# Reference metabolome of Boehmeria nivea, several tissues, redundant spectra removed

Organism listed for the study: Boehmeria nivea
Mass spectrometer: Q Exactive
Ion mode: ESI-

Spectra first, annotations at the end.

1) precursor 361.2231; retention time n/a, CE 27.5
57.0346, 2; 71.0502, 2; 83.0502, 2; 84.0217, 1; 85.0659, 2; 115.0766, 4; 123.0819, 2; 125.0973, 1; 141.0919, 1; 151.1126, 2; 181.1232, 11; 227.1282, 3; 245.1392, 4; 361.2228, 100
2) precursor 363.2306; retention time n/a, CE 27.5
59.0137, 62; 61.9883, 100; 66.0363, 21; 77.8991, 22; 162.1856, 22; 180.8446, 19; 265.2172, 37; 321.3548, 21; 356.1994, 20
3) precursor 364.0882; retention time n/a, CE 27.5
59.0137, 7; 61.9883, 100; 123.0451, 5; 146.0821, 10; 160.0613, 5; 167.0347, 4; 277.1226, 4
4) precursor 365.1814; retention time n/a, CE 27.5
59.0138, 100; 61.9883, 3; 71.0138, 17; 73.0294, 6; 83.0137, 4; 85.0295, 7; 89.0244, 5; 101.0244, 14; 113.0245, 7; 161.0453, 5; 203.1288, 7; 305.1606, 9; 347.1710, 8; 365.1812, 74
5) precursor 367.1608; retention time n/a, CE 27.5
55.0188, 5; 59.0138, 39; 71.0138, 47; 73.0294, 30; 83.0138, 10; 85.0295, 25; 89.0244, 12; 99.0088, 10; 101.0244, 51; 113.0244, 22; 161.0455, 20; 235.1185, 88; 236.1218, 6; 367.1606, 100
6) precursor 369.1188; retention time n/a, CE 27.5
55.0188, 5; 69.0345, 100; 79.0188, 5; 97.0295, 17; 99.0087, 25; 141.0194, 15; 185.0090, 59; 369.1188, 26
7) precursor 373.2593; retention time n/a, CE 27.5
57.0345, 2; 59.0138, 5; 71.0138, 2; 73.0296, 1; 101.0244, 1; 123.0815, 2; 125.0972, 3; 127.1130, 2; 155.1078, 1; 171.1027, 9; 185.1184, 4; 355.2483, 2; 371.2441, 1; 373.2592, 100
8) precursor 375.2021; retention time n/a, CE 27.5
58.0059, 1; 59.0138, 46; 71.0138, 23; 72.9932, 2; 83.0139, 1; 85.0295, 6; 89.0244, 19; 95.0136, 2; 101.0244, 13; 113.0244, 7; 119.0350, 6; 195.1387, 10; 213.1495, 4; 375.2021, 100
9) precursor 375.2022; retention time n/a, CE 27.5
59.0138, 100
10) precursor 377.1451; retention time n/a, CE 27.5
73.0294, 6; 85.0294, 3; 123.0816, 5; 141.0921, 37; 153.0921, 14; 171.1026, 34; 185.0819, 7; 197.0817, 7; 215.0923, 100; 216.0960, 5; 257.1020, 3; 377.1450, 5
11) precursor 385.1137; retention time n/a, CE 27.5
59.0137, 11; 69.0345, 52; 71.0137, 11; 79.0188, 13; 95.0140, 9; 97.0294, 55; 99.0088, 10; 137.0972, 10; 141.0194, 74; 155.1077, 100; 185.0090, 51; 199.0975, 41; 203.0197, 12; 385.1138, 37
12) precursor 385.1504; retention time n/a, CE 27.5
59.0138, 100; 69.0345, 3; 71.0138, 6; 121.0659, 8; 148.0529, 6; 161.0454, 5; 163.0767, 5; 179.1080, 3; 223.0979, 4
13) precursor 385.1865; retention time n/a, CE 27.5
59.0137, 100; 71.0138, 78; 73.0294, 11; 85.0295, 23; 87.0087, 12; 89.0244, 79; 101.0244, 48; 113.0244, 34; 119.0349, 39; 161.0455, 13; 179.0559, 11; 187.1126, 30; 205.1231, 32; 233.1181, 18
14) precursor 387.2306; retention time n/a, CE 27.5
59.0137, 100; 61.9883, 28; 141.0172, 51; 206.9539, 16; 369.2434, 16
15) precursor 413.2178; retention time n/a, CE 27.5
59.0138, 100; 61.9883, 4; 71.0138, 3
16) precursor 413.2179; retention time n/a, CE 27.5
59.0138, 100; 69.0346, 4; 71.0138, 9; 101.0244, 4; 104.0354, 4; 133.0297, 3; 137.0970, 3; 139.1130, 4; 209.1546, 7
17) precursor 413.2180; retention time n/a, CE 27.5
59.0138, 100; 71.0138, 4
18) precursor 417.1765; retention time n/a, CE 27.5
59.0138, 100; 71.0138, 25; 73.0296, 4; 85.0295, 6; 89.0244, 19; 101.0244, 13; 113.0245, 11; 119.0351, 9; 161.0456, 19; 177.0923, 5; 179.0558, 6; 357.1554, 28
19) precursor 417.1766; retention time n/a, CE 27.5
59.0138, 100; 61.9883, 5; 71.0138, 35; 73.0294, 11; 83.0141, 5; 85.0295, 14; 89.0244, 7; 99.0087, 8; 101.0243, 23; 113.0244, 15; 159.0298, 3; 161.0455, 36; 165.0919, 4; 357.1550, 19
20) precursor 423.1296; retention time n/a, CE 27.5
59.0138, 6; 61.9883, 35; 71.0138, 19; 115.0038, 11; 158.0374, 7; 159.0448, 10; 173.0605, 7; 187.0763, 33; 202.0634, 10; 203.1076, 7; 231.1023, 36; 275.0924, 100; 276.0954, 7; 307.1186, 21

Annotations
1 (361.2231): Composition C18H33O7-; not identified further.
Peak assignments: 361.2228 C18H33O7- precursor; 245.1392 C12H21O5- (loss of C6H12O2); 181.1232 C11H17O2- (loss of C7H16O5); 151.1126 C10H15O-; 141.0919 C8H13O2-; 125.0973 C8H13O-; 123.0819 C8H11O-; 115.0766 C6H11O2-; 85.0659 C5H9O-; 83.0502 C5H7O-; 71.0502 C4H7O-; 57.0346 C3H5O-
2 (363.2306): Unknown.
3 (364.0882): No confident match or formula.
4 (365.1814): Ion C16H29O9-, likely [M-H]- of C16H30O9; structure open.
Peak assignments: 365.1812 C16H29O9- precursor; 305.1606 C14H25O7- (loss of C2H4O2); 203.1288 C10H19O4- (loss of C6H10O5); 161.0453 C6H9O5-; 113.0245 C5H5O3-; 101.0244 C4H5O3-; 89.0244 C3H5O3-; 85.0295 C4H5O2-; 83.0137 C4H3O2-; 73.0294 C3H5O2-; 71.0138 C3H3O2-; 59.0138 C2H3O2-
5 (367.1608): Ion C15H27O10-, likely [M-H]- of C15H28O10; structure open.
Peak assignments: 367.1606 C15H27O10- precursor; 235.1185 C10H19O6- (loss of C5H8O4); 161.0455 C6H9O5-; 113.0244 C5H5O3-; 101.0244 C4H5O3-; 99.0088 C4H3O3-; 89.0244 C3H5O3-; 85.0295 C4H5O2-; 83.0138 C4H3O2-; 73.0294 C3H5O2-; 71.0138 C3H3O2-; 59.0138 C2H3O2-; 55.0188 C3H3O-
6 (369.1188): Ion C17H21O9-, likely [M-H]- of C17H22O9; structure open.
Peak assignments: 369.1188 C17H21O9- precursor; 185.0090 C7H5O6- (loss of C10H16O3); 141.0194 C6H5O4-; 99.0087 C4H3O3-; 97.0295 C5H5O2-; 79.0188 C5H3O-; 69.0345 C4H5O-; 55.0188 C3H3O-
7 (373.2593): Ion C20H37O6-, likely [M-H]- of C20H38O6; structure open.
Peak assignments: 373.2592 C20H37O6- precursor; 185.1184 C10H17O3- (loss of C10H20O3); 171.1027 C9H15O3-; 155.1078 C9H15O2-; 127.1130 C8H15O-; 125.0972 C8H13O-; 123.0815 C8H11O-; 101.0244 C4H5O3-; 73.0296 C3H5O2-; 71.0138 C3H3O2-; 59.0138 C2H3O2-; 57.0345 C3H5O-
8 (375.2021): Ion C18H31O8-, likely [M-H]- of C18H32O8; structure open.
Peak assignments: 375.2021 C18H31O8- precursor; 213.1495 C12H21O3- (loss of C6H10O5); 195.1387 C12H19O2- (loss of C6H12O6); 119.0350 C4H7O4-; 113.0244 C5H5O3-; 101.0244 C4H5O3-; 89.0244 C3H5O3-; 85.0295 C4H5O2-; 71.0138 C3H3O2-; 59.0138 C2H3O2-
Possible structures for C18H32O8 [M-H]- (probability): O=C(O)CCCCCCCC=CCCOC1OC(CO)C(O)C(O)C1O (25%); none of these (75%)
9 (375.2022): Composition C18H31O8-; not identified further.
Peak assignments: 59.0138 C2H3O2-
10 (377.1451): Ion C16H25O10-, likely [M-H]- of C16H26O10; structure open.
Peak assignments: 377.1450 C16H25O10- precursor; 215.0923 C10H15O5- (loss of C6H10O5); 197.0817 C10H13O4- (loss of C6H12O6); 185.0819 C9H13O4- (loss of C7H12O6); 171.1026 C9H15O3-; 153.0921 C9H13O2-; 141.0921 C8H13O2-; 123.0816 C8H11O-; 73.0294 C3H5O2-
11 (385.1137): Composition C17H21O10-; not identified further.
Peak assignments: 385.1138 C17H21O10- precursor; 203.0197 C7H7O7- (loss of C10H14O3); 199.0975 C10H15O4- (loss of C7H6O6); 185.0090 C7H5O6-; 155.1077 C9H15O2-; 141.0194 C6H5O4-; 137.0972 C9H13O-; 99.0088 C4H3O3-; 97.0294 C5H5O2-; 95.0140 C5H3O2-; 79.0188 C5H3O-; 71.0137 C3H3O2-; 69.0345 C4H5O-; 59.0137 C2H3O2-
12 (385.1504): Composition C18H25O9-; not identified further.
Peak assignments: 223.0979 C12H15O4- (loss of C6H10O5); 163.0767 C10H11O2-; 161.0454 C6H9O5-; 121.0659 C8H9O-; 71.0138 C3H3O2-; 59.0138 C2H3O2-
13 (385.1865): Ion C19H29O8-, likely [M-H]- of C19H30O8; structure open.
Peak assignments: 233.1181 C14H17O3- (loss of C5H12O5); 205.1231 C13H17O2- (loss of C6H12O6); 187.1126 C13H15O- (loss of C6H14O7); 179.0559 C6H11O6-; 161.0455 C6H9O5-; 119.0349 C4H7O4-; 113.0244 C5H5O3-; 101.0244 C4H5O3-; 89.0244 C3H5O3-; 87.0087 C3H3O3-; 85.0295 C4H5O2-; 73.0294 C3H5O2-; 71.0138 C3H3O2-; 59.0137 C2H3O2-
14 (387.2306): Unassigned.
15 (413.2178): Composition C21H33O8-; not identified further.
Peak assignments: 59.0138 C2H3O2-
16 (413.2179): Ion C21H33O8-, likely [M-H]- of C21H34O8; structure open.
Peak assignments: 209.1546 C13H21O2-; 101.0244 C4H5O3-; 71.0138 C3H3O2-; 59.0138 C2H3O2-
Possible structures for C21H34O8 [M-H]- (probability): CC(=O)OC1C(OC(C)CCC2C(C)=CC(=O)CC2(C)C)OC(CO)C(O)C1O (in silico) (10%); none of these (90%)
17 (413.2180): Composition C21H33O8-; not identified further.
Peak assignments: 59.0138 C2H3O2-
18 (417.1765): Composition C19H29O10-; not identified further.
Peak assignments: 357.1554 C17H25O8- (loss of C2H4O2); 179.0558 C6H11O6-; 177.0923 C11H13O2-; 161.0456 C6H9O5-; 119.0351 C4H7O4-; 113.0245 C5H5O3-; 101.0244 C4H5O3-; 89.0244 C3H5O3-; 85.0295 C4H5O2-; 73.0296 C3H5O2-; 71.0138 C3H3O2-; 59.0138 C2H3O2-
19 (417.1766): Composition C19H29O10-; not identified further.
Peak assignments: 161.0455 C6H9O5-; 113.0244 C5H5O3-; 101.0243 C4H5O3-; 99.0087 C4H3O3-; 89.0244 C3H5O3-; 85.0295 C4H5O2-; 83.0141 C4H3O2-; 73.0294 C3H5O2-; 71.0138 C3H3O2-; 59.0138 C2H3O2-
20 (423.1296): Composition C20H23O10-; not identified further.
Peak assignments: 307.1186 C16H19O6- (loss of C4H4O4); 275.0924 C15H15O5- (loss of C5H8O5); 203.1076 C13H15O2-; 187.0763 C12H11O2-; 173.0605 C11H9O2-; 159.0448 C10H7O2-; 115.0038 C4H3O4-; 71.0138 C3H3O2-; 59.0138 C2H3O2-
